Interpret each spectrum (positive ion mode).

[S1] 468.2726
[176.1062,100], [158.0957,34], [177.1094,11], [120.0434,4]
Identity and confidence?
Unknown. RT = 14.4 min

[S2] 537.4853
[269.2467,100] C17H33O2+, [251.2361,80] C17H31O+, [233.2254,25] C17H29+, [270.2495,17], [135.1158,16] C10H15+, [252.2385,14], [97.1007,13] C7H13+, [83.0854,11] C6H11+, [300.1949,11], [95.0848,10] C7H11+, [121.1003,9] C9H13+, [109.1008,9] C8H13+, [111.1166,9] C8H15+, [149.1311,8] C11H17+, [167.1427,8] C11H19O+, [81.0690,7] C6H9+, [163.1474,7] C12H19+, [139.1106,6] C9H15O+, [97.0647,6] C6H9O+, [153.1271,6] C10H17O+, [181.1577,6] C12H21O+, [177.1631,6] C13H21+, [125.0951,6] C8H13O+, [151.1475,5] C11H19+, [199.1692,5] C12H23O2+, [234.2277,5], [519.4766,5] C34H63O3+, [111.0800,5] C7H11O+
Annotation?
Ion formula C34H65O4+; adduct and structure open. Likely class: Fatty Acyls. Estimated probability 1.00. RT = 15.5 min

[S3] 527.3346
[167.1422,100] C11H19O+, [527.3348,44] C32H47O6+ (precursor), [83.0850,29] C6H11+, [509.3241,23] C32H45O5+, [97.1006,18] C7H13+, [483.3451,15] C31H47O4+, [168.1456,10], [510.3269,8], [69.0691,7] C5H9+, [465.3345,5] C31H45O3+, [484.3489,5], [343.1886,4] C21H27O4+
Identity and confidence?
Ion formula C32H47O6+; adduct and structure open. Estimated probability 0.94. RT = 15.7 min

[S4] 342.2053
[300.1952,100] C19H26NO2+, [342.2053,54] C21H28NO3+ (precursor), [301.1981,20], [173.0823,9], [198.0908,7] C13H12NO+, [172.0751,6] C11H10NO+, [176.0698,5] C10H10NO2+, [174.0901,4] C11H12NO+
What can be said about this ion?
Ion formula C21H28NO3+; adduct and structure open. Likely class: Quinolines and derivatives. Estimated probability 0.94. RT = 12.4 min

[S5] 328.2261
[328.2259,100] C21H30NO2+ (precursor), [173.0827,14] C11H11NO+•, [172.0752,11] C11H10NO+, [198.0908,10] C13H12NO+, [144.0801,6] C10H10N+, [212.1065,5] C14H14NO+, [174.0899,5] C11H12NO+, [184.0752,5] C12H10NO+, [186.0909,4] C12H12NO+, [176.0703,4] C10H10NO2+, [130.0646,3] C9H8N+, [226.1220,3] C15H16NO+, [160.0751,3] C10H10NO+, [158.0601,3] C10H8NO+, [202.0857,2] C12H12NO2+, [118.0644,2] C8H8N+, [199.0966,2], [189.0779,2] C11H11NO2+•, [216.1015,2] C13H14NO2+, [197.0835,2] C13H11NO+•, [254.1542,1], [132.0800,1] C9H10N+, [132.0441,1] C8H6NO+, [213.1111,1], [187.0969,1], [200.1050,1], [310.2154,1] C21H28NO+, [146.0593,1] C9H8NO+
What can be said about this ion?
Formula only (level 4): C21H29NO2, [M+H]+. RT = 12.4 min

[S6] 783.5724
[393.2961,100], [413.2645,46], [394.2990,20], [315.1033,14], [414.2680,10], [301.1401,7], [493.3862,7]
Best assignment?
Not annotated. RT = 17.8 min

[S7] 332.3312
[332.3301,100] C23H42N+ (precursor), [91.0539,85] C7H7+, [240.2675,27] C16H34N+, [318.0551,7], [330.1733,5], [92.0573,5]
Annotation?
Benzyl-dimethyl-tetradecylammonium, CCCCCCCCCCCCCC[N+](C)(C)Cc1ccccc1 or a close isomer (C23H42N, [M]+). Likely class: Benzene and substituted derivatives. Estimated probability 0.97. RT = 12.8 min.
Structure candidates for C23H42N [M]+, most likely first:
0.97 Benzyl-dimethyl-tetradecylammonium, CCCCCCCCCCCCCC[N+](C)(C)Cc1ccccc1
0.03 not listed

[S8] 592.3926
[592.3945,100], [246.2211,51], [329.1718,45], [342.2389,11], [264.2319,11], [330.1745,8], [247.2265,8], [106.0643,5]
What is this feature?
Not annotated. RT = 18.4 min

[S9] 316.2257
[167.1424,100] C11H19O+, [168.1464,14], [83.0851,10] C6H11+, [97.1008,5] C7H13+
What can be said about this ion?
Ion formula C20H30NO2+; adduct and structure open. Estimated probability 0.94. RT = 15.8 min

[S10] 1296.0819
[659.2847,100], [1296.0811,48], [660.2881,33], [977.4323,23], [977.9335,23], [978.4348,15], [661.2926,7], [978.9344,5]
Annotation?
Not annotated. RT = 15.8 min

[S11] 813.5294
[813.5299,100] C42H78NaO13+ (precursor), [315.1039,37] C12H20NaO8+, [521.4166,19], [667.4747,7], [316.1071,5], [522.4224,5], [295.2233,4] C16H32NaO3+, [333.1146,4] C12H22NaO9+, [587.3353,4], [267.1932,3], [559.3095,3] C28H47O11+, [169.0482,2] C8H9O4+, [668.4767,2]
What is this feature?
C42H78NaO13+; most likely C42H78O13 as [M+Na]+. No structure assigned. Estimated probability 0.95. RT = 18.6 min.
Structure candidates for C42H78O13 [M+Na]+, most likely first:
0.08 CCCCCCCCCCCCCC(CC(=O)O)OC(=O)CC(CCCCCCCCCCC)OC1OC(C)C(O)C(O)C1OC1OC(C)C(O)C(O)C1O (in silico)
0.05 CCCCCCCCCCCCCC(CC(=O)OC(CCCCCCCCCCC)CC(=O)O)OC1OC(C)C(O)C(O)C1OC1OC(C)C(O)C(O)C1O (in silico)
0.87 not listed

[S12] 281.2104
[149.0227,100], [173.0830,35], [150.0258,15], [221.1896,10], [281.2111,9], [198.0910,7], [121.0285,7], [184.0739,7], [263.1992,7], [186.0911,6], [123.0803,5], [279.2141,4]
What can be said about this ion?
Unknown. RT = 13.0 min

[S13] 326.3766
[326.3777,100] C22H48N+ (precursor), [186.2212,39] C12H28N+, [167.1431,7], [187.2244,4], [184.2045,4] C12H26N+, [85.1007,3] C6H13+, [236.2011,3]
What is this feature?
Didecyl-dimethylammonium, CCCCCCCCCC[N+](C)(C)CCCCCCCCCC or a close isomer (C22H48N, [M]+). Likely class: Organonitrogen compounds. Estimated probability 0.94. RT = 13.6 min.
Structure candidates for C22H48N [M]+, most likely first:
0.94 Didecyl-dimethylammonium, CCCCCCCCCC[N+](C)(C)CCCCCCCCCC
0.06 not listed

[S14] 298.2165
[298.2156,100] C20H28NO+ (precursor), [173.0825,79] C11H11NO+•, [172.0758,30] C11H10NO+, [198.0920,22], [186.0899,22] C12H12NO+, [144.0796,19] C10H10N+, [184.0742,16] C12H10NO+, [174.0880,16], [176.0697,15], [189.0780,12], [212.1064,11] C14H14NO+
Which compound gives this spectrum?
C20H28NO+; most likely C20H27NO as [M+H]+. No structure assigned. Likely class: Quinolines and derivatives. Estimated probability 0.98. RT = 12.6 min.
Structure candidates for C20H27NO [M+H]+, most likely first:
0.11 3-ethyl-2-non-1-enyl-1H-quinolin-4-one, CCCCCCCC=Cc1[nH]c2ccccc2c(=O)c1CC
0.07 1,3-dimethyl-2-[(E)-non-2-enyl]quinolin-4-one, CCCCCCC=CCc1c(C)c(=O)c2ccccc2n1C
0.06 2-dec-2-enyl-3-methyl-1H-quinolin-4-one, CCCCCCCC=CCc1[nH]c2ccccc2c(=O)c1C (in silico)
0.04 2-[(E)-dec-1-enyl]-1-methylquinolin-4-one, CCCCCCCCC=Cc1cc(=O)c2ccccc2n1C
0.72 not listed

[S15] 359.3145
[341.3037,100] C21H41O3+, [267.2674,83] C18H35O+, [95.0851,57] C7H11+, [109.1005,32] C8H13+, [85.1006,31] C6H13+, [81.0693,28] C6H9+, [342.3078,22], [71.0849,22] C5H11+, [97.1007,22] C7H13+, [123.1165,16] C9H15+, [83.0850,16] C6H11+, [268.2705,15], [111.1161,12] C8H15+, [285.2779,11] C18H37O2+, [137.1320,9] C10H17+, [249.2571,9] C18H33+, [67.0536,5] C5H7+, [99.1161,5] C7H15+, [151.1471,4] C11H19+, [69.0692,4] C5H9+
Identity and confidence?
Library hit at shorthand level: MG 18:0 | C21H42O4 | [M+H]+. The spectrum gives chain length, not branching or attachment site. Belongs to monoacylglycerol. RT = 16.3 min

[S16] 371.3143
[129.0539,100] C6H9O3+, [101.0590,40] C5H9O2+, [111.0435,28] C6H7O2+, [147.0651,20] C6H11O4+, [83.0484,5] C5H7O+
What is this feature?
[M+H]+ of Di(2-ethylhexyl) adipate (C22H42O4); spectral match. C(CCC)C(CC)COC(=O)CCCCC(=O)OCC(CC)CCCC. (Lipids and lipid-like molecules / Fatty Acyls). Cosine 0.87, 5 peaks. RT = 17.8 min

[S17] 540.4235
[540.4235,100] C31H58NO6+ (precursor), [283.2624,63] C18H35O2+, [340.3206,59] C21H42NO2+, [102.0910,43] C5H12NO+, [123.1161,38] C9H15+, [81.0694,15] C6H9+, [341.3224,15], [284.2652,13], [390.2253,9], [84.0798,7] C5H10N+, [95.0850,7] C7H11+, [162.0906,5] C10H12NO+, [124.1193,5], [300.1926,4]
Best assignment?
C31H58NO6+; most likely C31H57NO6 as [M+H]+. No structure assigned. Likely class: Fatty Acyls. Estimated probability 0.94. RT = 13.5 min.
Structure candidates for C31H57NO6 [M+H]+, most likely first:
0.23 CCCCCCCCCCCCCCCC(=O)OCCN1C(C)(C)CC(OC(=O)CCC(=O)O)CC1(C)C (in silico)
0.77 not listed

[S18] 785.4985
[785.4978,100] C40H74NaO13+ (precursor), [393.2970,63], [315.1048,42] C12H20NaO8+, [413.2641,27], [493.3851,22], [394.2984,14], [267.1928,9] C14H28NaO3+, [414.2656,8], [559.3049,7] C26H48NaO11+, [639.4399,6] C34H64NaO9+, [316.1104,5], [494.3860,4], [333.1163,4] C14H21O9+, [301.1417,4] C18H21O4+, [169.0461,4] C6H10NaO4+
Which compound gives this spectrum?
C40H74NaO13+; most likely C40H74O13 as [M+Na]+. No structure assigned. Likely class: Fatty Acyls. Estimated probability 0.99. RT = 17.9 min.
Structure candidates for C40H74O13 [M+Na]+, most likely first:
0.31 CCCCCCCCCCCC(CC(=O)O)OC(=O)CC(CCCCCCCCCCC)OC1OC(C)C(O)C(O)C1OC1OC(C)C(O)C(O)C1O
0.03 CCCCCCCCCCCC(O)CC(=O)C(C(=O)O)(C(O)CCCCCCCCCCC)C1OC(C)C(O)C(O)C1OC1OC(C)C(O)C(O)C1O
0.66 not listed

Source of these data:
Source: Burkholderia thailandensis
Acquired on: impact II
Study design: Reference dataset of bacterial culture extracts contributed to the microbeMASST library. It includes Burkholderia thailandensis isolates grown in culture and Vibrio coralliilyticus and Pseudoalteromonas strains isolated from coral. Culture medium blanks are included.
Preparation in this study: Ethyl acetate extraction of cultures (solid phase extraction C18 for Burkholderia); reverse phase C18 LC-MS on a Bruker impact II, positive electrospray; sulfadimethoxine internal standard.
This injection: material: bacterial culture extract
MassIVE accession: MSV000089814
